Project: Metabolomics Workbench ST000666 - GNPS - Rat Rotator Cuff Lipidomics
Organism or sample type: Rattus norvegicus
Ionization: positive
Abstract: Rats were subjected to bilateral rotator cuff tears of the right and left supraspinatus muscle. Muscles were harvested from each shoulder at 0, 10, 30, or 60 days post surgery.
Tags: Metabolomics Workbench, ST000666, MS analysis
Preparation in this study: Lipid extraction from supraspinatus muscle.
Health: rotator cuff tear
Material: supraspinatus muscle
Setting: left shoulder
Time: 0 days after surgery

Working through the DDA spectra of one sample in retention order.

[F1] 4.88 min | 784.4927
781.5544	100
184.0727	66
766.5414	26
643.4712	10 C43H63O4+
625.4966	6 C44H65O2+
741.4470	5 C43H66O8P+ (C2H5N lost)
643.5256	5
640.4987	5
782.0787	4
341.3058	4
763.5035	3
375.2541	3
599.5038	2
Which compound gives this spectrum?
Level 4: C45H71NO8P+.

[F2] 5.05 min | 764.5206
764.5213	100 C43H75NO8P+ precursor
750.5049	22 C42H73NO8P+ (CH2 lost)
623.5016	15
401.2678	11
746.5122	5 C43H73NO7P+ (H2O lost)
184.0728	4
738.5088	3 C41H73NO8P+ (C2H2 lost)
609.4884	2
364.2588	2
375.2520	2 C23H35O4+
359.2228	1 C22H31O4+
279.2672	1 C19H35O+
383.2578	1
706.4716	1
Identity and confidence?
The ion is C43H75NO8P+. Class: Glycerophospholipids.

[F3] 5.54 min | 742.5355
742.5376	100 C41H77NO8P+ precursor
184.0732	26
728.5212	24 C40H75NO8P+ (CH2 lost)
689.5576	10
601.5160	8 C39H69O4+
683.4802	1
395.3174	1
353.2668	1
724.5266	1
What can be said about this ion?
The ion is C41H77NO8P+. Class: Glycerophospholipids.

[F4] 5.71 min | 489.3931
489.3944	100 C31H53O4+ precursor
429.3730	80 C29H49O2+ (C2H4O2 lost)
177.0909	18 C11H13O2+
165.0910	6 C10H13O2+
191.1432	4 C13H19O+
149.0963	4 C10H13O+
411.3617	4 C29H47O+ (C2H6O3 lost)
373.3134	4
233.1535	3 C15H21O2+
401.3779	3
137.0962	3
383.3684	3
359.2954	3
303.2350	2
What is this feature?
The ion is C31H53O4+.

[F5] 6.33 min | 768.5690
579.5346	100 C37H71O4+
722.5305	20 C38H77NO9P+ (C2H6O lost)
599.5018	13 C39H67O4+
751.5475	7 C40H80O10P+ (NH3 lost)
627.5275	6
184.0731	4
359.2583	3
690.5421	2
What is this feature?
The ion is C40H83NO10P+. Class: Glycerophospholipids.

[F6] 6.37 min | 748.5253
599.5036	100 C39H67O4+
313.2744	21 C19H37O3+
184.0730	20
361.2736	14 C23H37O3+
388.2597	9 C20H39NO4P+
607.5071	8
740.5194	8
185.0759	6
359.2580	3
385.2717	2
367.2870	2
390.2745	2
330.2821	2
What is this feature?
The ion is C43H75NO7P+. Class: Glycerophospholipids.

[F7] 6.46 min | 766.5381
625.5172	100
766.5456	64 C43H77NO8P+ precursor
184.0738	15
339.2902	14 C21H39O3+
764.1161	2
What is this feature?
Level 4: C43H77NO8P+.

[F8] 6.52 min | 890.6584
872.6448	100 C48H90NO12+ (H2O lost)
890.6551	50 C48H92NO13+ precursor
548.5390	48 C36H70NO2+
264.2683	17 C18H34N+
796.5829	12 C41H82NO13+ (C7H10 lost)
566.5502	9 C36H72NO3+
816.5896	8
530.5268	8 C36H68NO+
710.5922	3
282.2787	2
Identity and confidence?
Ion C48H92NO13+, likely [M+H]+ of C48H91NO13; structure open. Class: Sphingolipids.

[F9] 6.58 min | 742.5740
742.5718	100 C42H81NO7P+ precursor
184.0730	35
601.5187	23 C39H69O4+
740.2222	3
502.3279	2 C26H49NO6P+
508.2816	1
480.3446	1
Annotation?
Level 3: PC O-34:3 | C42H80NO7P | [M+H]+. Sum composition; the individual chains are not resolved.

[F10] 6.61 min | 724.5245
724.5275	100 C41H75NO7P+ precursor
361.2745	44 C23H37O3+
364.2619	26
583.5084	13 C39H67O3+
484.2818	4 C25H43NO6P+
279.2682	2 C19H35O+
266.2848	2 C18H36N+
706.5169	2 C41H73NO6P+ (H2O lost)
203.1797	2 C15H23+
269.2263	1
438.2979	1
722.2378	1
Which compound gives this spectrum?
The ion is C41H75NO7P+. Class: Glycerophospholipids.

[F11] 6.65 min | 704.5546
633.5238	100 C36H74O6P+ (C3H5NO lost)
704.5576	91 C39H79NO7P+ precursor
184.0728	51
305.2867	8
Annotation?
[M+H]+ of PC O-31:1, C39H78NO7P (rule-based lipid annotation).

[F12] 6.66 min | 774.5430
774.5441	100 C45H77NO7P+ precursor
385.2739	90 C25H37O3+
390.2769	49 C20H41NO4P+
633.5240	30 C43H69O3+
766.5693	11
508.2824	7 C27H43NO6P+
625.5227	6
756.5318	5 C45H75NO6P+ (H2O lost)
292.3001	3
184.0736	3
772.0905	3
464.3136	2
What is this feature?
Ion C45H77NO7P+, likely [M+H]+ of C45H76NO7P; structure open. Class: Glycerophospholipids.

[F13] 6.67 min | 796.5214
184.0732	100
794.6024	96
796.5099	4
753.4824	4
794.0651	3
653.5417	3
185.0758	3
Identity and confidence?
The ion is C45H76NNaO7P+. Class: Glycerophospholipids. This ion alone may not settle the call.

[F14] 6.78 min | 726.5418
726.5428	100 C41H77NO7P+ precursor
337.2747	37 C21H37O3+
390.2776	20
585.5246	17 C39H69O3+
339.2902	11 C21H39O3+
609.5242	8
388.2617	6
460.2819	3 C23H43NO6P+
708.5317	2 C41H75NO6P+ (H2O lost)
292.3009	1
724.2473	1
462.2972	1
305.2845	1
510.2984	1
Identity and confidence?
[M+H]+ of PE O-36:4, C41H76NO7P.

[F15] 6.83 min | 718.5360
577.5187	100 C37H69O4+
184.0734	12
520.5070	10 C34H66NO2+
264.2685	5 C18H34N+
538.1643	2
What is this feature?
The ion is C39H77NO8P+. Class: Glycerophospholipids.

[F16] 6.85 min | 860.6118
860.6172	100 C50H87NO8P+ precursor
788.6062	46
184.0730	24
817.6083	7 C49H86O7P+ (HNCO lost)
817.5540	4
787.6193	2
526.3265	2
506.3716	1
628.5325	1
502.3246	1
676.5200	1
Identity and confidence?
Lipid: PC 42:7 (C50H86NO8P, [M+H]+).

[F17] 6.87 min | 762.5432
762.5529	100
385.2744	39 C25H37O3+
378.2774	19
621.5223	10
184.0735	8
579.5347	4 C37H71O4+
508.2827	3 C27H43NO6P+
536.1627	2
185.0761	2
299.0623	2
744.5343	2
293.2845	1
280.3006	1
760.1443	1
Annotation?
Formula only (level 4): ion C44H77NO7P+; adduct uncertain.

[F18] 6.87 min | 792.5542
651.5325	100
792.5519	47 C45H79NO8P+ precursor
652.6111	22
341.3052	7 C21H41O3+
653.0092	6
649.4778	5
354.2792	5 C24H36NO+
653.2145	5
385.2739	4 C25H37O3+
789.6112	4
790.0475	3
267.2685	3
482.3238	2
652.8247	2
What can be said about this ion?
Level 3: PE 40:6 | C45H78NO8P | [M+H]+. Only the total of carbons and double bonds is known.

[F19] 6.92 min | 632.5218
429.3724	100 C29H49O2+
632.5222	29 C39H70NO5+ precursor
337.2738	28 C21H37O3+
615.4977	26 C39H67O5+ (NH3 lost)
335.2595	19 C21H35O3+
597.4879	16 C39H65O4+ (H2O + NH3 lost)
165.0910	7 C10H13O2+
401.3414	4
261.2227	2
205.1215	2
339.2905	2
What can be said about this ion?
Lipid: DG 18:2_18:3 (C39H66O5, [M+NH4]+).

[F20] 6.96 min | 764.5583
764.5584	100 C44H79NO7P+ precursor
387.2889	36 C25H39O3+
623.5386	18
378.2763	17 C19H41NO4P+
714.5426	10 C40H77NO7P+ (C4H2 lost)
579.5316	6 C37H71O4+
337.2737	2 C21H37O3+
184.0729	2
510.2959	2 C27H45NO6P+
746.5507	1
293.2854	1
280.2986	1
573.5252	1
339.2904	1
What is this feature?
The ion is C44H79NO7P+. Class: Glycerophospholipids.
